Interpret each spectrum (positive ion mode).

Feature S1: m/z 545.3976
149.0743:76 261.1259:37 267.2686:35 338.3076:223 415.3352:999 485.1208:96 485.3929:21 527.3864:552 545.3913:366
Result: Ion C29H57N2O5S+, likely [M+H]+ of C29H56N2O5S; structure open. Likely class: Fatty Acyls. (p = 0.94). Elutes at 4.1 min.
Peaks: 149.0743: C5H13N2OS+; 338.3076: C21H40NO2+; 415.3352: C23H47N2O2S+; 527.3864: C29H55N2O4S+ (H2O lost)
Structure candidates for C29H56N2O5S [M+H]+, most likely first: CCCCCCCCCCCCCCCCCC(=O)SCCNC(=O)CCNC(=O)C(O)C(C)(C)CO (in silico), p=0.17; other, p=0.83

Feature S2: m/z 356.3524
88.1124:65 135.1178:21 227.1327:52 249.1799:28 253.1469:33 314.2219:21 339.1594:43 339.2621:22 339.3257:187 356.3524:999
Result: Composition C22H46NO2+; not identified further. (p = 0.95). Elutes at 4.3 min.
Peaks: 88.1124: C5H14N+; 135.1178: C10H15+; 339.3257: C22H43O2+ (NH3 lost); 356.3524: C22H46NO2+ precursor
Structure candidates for C22H45NO2 [M+H]+, most likely first: N-hexyl-16-hydroxyhexadecanamide, CCCCCCNC(=O)CCCCCCCCCCCCCCCO, p=0.15; other, p=0.85

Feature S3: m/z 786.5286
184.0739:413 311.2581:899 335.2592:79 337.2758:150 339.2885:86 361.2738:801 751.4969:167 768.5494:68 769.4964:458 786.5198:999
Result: Composition C42H77NO10P+; not identified further. (p = 0.98). Elutes at 4.4 min.
Peaks: 184.0739: C5H15NO4P+; 311.2581: C19H35O3+; 335.2592: C21H35O3+; 337.2758: C21H37O3+; 339.2885: C21H39O3+; 361.2738: C23H37O3+; 786.5198: C42H77NO10P+ precursor

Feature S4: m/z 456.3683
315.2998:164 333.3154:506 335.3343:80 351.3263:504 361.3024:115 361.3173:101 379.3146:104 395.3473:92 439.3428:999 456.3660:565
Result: Ion C26H50NO5+, likely [M+NH4]+ of C26H46O5; structure open. (p = 0.97). Elutes at 4.0 min.
Peaks: 333.3154: C23H41O+; 351.3263: C23H43O2+; 439.3428: C26H47O5+ (NH3 lost); 456.3660: C26H50NO5+ precursor
Structure candidates for C26H46O5 [M+NH4]+, most likely first: CCCCCCCCCCCCCCCCCC=C1CC(CO)(COC(C)=O)OC1=O, p=0.46; other, p=0.54

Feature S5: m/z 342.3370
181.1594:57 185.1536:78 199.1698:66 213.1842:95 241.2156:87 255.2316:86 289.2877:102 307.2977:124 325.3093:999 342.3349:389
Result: Composition C21H44NO2+; not identified further. (p = 0.97). Elutes at 4.0 min.
Peaks: 181.1594: C12H21O+; 185.1536: C11H21O2+; 199.1698: C12H23O2+; 213.1842: C13H25O2+; 241.2156: C15H29O2+; 255.2316: C16H31O2+ (C5H13N lost); 289.2877: C21H37+ (2 H2O + NH3 lost); 325.3093: C21H41O2+ (NH3 lost); 342.3349: C21H44NO2+ precursor

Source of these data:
Source: Mus musculus
Treatment: 5% ethanol diet, 10 days
Material: liver tissue (pooled)
Genotype: control (shLacz adenovirus)
Method: positive mode
Title: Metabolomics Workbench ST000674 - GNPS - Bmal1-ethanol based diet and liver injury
